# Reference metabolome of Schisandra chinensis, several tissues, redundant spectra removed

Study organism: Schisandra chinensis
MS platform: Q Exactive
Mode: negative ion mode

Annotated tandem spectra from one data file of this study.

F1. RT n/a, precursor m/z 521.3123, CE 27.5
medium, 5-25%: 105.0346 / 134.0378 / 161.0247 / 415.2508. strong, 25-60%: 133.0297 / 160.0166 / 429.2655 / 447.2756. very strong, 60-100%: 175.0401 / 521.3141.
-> Ion formula C29H45O8-; adduct and structure open. Class: Cinnamic acids and derivatives. Estimated probability 1.00.
Assigned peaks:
105.0346 C7H5O-
133.0297 C8H5O2-
134.0378 C8H6O2-•
161.0247 C9H5O3-
175.0401 C10H7O3-
415.2508 C25H35O5-
429.2655 C26H37O5- loss of C3H8O3
447.2756 C26H39O6- loss of C3H6O2
521.3141 C29H45O8- precursor

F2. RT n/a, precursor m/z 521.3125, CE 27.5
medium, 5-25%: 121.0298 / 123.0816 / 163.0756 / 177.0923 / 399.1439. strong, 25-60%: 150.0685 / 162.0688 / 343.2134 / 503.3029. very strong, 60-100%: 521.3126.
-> Ion formula C29H45O8-; adduct and structure open. Estimated probability 0.98.
Assigned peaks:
121.0298 C7H5O2-
123.0816 C8H11O-
150.0685 C9H10O2-•
162.0688 C10H10O2-•
177.0923 C11H13O2-
343.2134 C18H31O6-
503.3029 C29H43O7- loss of H2O
521.3126 C29H45O8- precursor

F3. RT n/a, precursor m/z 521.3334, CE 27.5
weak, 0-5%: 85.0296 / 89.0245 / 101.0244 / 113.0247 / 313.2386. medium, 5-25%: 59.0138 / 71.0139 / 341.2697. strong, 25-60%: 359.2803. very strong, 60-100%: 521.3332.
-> Ion formula C26H49O10-; adduct and structure open. Estimated probability 1.00.
Assigned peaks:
59.0138 C2H3O2-
71.0139 C3H3O2-
85.0296 C4H5O2-
89.0245 C3H5O3-
101.0244 C4H5O3-
113.0247 C5H5O3-
313.2386 C18H33O4-
341.2697 C20H37O4-
359.2803 C20H39O5-
521.3332 C26H49O10- precursor

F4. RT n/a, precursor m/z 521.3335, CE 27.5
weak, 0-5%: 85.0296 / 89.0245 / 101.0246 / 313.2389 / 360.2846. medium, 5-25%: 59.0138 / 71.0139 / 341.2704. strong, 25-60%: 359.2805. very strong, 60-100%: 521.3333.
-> Ion C26H49O10-, likely [M-H]- of C26H50O10; structure open. Estimated probability 0.99.
Assigned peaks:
59.0138 C2H3O2-
71.0139 C3H3O2-
85.0296 C4H5O2-
89.0245 C3H5O3-
101.0246 C4H5O3-
313.2389 C18H33O4-
341.2704 C20H37O4-
359.2805 C20H39O5-
521.3333 C26H49O10- precursor

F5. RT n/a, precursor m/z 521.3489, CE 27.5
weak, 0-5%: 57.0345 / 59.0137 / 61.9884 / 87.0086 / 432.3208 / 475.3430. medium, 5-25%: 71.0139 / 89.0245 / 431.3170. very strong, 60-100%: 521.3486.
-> Ion formula C30H49O7-; adduct and structure open. Estimated probability 0.91.
Assigned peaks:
57.0345 C3H5O-
59.0137 C2H3O2-
71.0139 C3H3O2-
87.0086 C3H3O3-
89.0245 C3H5O3-
431.3170 C27H43O4- loss of C3H6O3
475.3430 C29H47O5- loss of CH2O2
521.3486 C30H49O7- precursor

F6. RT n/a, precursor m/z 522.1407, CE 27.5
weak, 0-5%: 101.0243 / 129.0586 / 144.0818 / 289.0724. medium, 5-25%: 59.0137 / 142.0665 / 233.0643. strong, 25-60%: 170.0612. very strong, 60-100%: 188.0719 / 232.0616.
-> Level 4: C27H25NO10 | [M-H]-.
Assigned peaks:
59.0137 C2H3O2-
142.0665 C10H8N-
144.0818 C10H10N-
170.0612 C11H8NO-
188.0719 C11H10NO2-
232.0616 C12H10NO4-

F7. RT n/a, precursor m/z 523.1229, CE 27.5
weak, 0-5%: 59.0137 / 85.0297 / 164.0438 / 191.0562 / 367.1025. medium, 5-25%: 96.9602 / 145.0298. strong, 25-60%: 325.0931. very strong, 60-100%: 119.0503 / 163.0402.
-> Ion C21H28ClO13-, likely [M+Cl]- of C21H28O13; structure open. Estimated probability 0.98.
Assigned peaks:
119.0503 C8H7O-
145.0298 C9H5O2-
163.0402 C9H7O3-
325.0931 C15H17O8-

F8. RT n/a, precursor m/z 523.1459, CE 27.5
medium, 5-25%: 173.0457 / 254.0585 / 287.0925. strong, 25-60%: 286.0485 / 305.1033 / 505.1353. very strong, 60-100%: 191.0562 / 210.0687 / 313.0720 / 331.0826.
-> Ion C24H27O13-, likely [M-H]- of C24H28O13; structure open. Estimated probability 0.99.
Assigned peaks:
173.0457 C7H9O5-
191.0562 C7H11O6-
210.0687 C14H10O2-•
254.0585 C15H10O4-•
286.0485 C15H10O6-•
287.0925 C16H15O5-
305.1033 C16H17O6-
313.0720 C17H13O6-
331.0826 C17H15O7-
505.1353 C24H25O12- loss of H2O

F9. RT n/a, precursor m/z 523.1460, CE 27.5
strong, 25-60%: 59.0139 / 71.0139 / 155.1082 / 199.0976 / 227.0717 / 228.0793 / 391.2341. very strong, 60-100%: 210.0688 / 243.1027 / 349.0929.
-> Best ion formula, uncertain: C24H27O13-. Estimated probability 0.86.
Assigned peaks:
59.0139 C2H3O2-
71.0139 C3H3O2-
155.1082 C9H15O2-
199.0976 C10H15O4-
210.0688 C14H10O2-•
227.0717 C14H11O3-
228.0793 C14H12O3-•
243.1027 C15H15O3-
349.0929 C17H17O8-

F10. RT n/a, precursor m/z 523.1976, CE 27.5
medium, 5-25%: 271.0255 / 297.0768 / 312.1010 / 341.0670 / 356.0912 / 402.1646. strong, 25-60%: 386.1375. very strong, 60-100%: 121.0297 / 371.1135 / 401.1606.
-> Best ion formula, uncertain: C29H31O9-. Estimated probability 0.63.
Assigned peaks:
121.0297 C7H5O2-
297.0768 C17H13O5-
312.1010 C18H16O5-•
341.0670 C18H13O7-
371.1135 C20H19O7-
386.1375 C21H22O7-•
401.1606 C22H25O7-

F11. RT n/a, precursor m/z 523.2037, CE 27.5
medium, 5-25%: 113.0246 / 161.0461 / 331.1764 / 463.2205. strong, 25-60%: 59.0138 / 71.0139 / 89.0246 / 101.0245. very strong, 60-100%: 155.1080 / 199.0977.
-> Ion formula C22H35O14-; adduct and structure open. Estimated probability 1.00.
Assigned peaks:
59.0138 C2H3O2-
71.0139 C3H3O2-
89.0246 C3H5O3-
101.0245 C4H5O3-
113.0246 C5H5O3-
155.1080 C9H15O2-
161.0461 C6H9O5-
199.0977 C10H15O4-
331.1764 C16H27O7-

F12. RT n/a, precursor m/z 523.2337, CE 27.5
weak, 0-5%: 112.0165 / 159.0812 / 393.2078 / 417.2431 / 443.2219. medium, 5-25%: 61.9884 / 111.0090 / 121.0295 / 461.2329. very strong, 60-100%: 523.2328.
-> Ion formula C30H35O8-; adduct and structure open. Estimated probability 0.98.
Assigned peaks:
111.0090 C5H3O3-
112.0165 C5H4O3-•
121.0295 C7H5O2-
159.0812 C11H11O-
393.2078 C25H29O4-
417.2431 C28H33O3-
461.2329 C29H33O5- loss of CH2O3
523.2328 C30H35O8- precursor
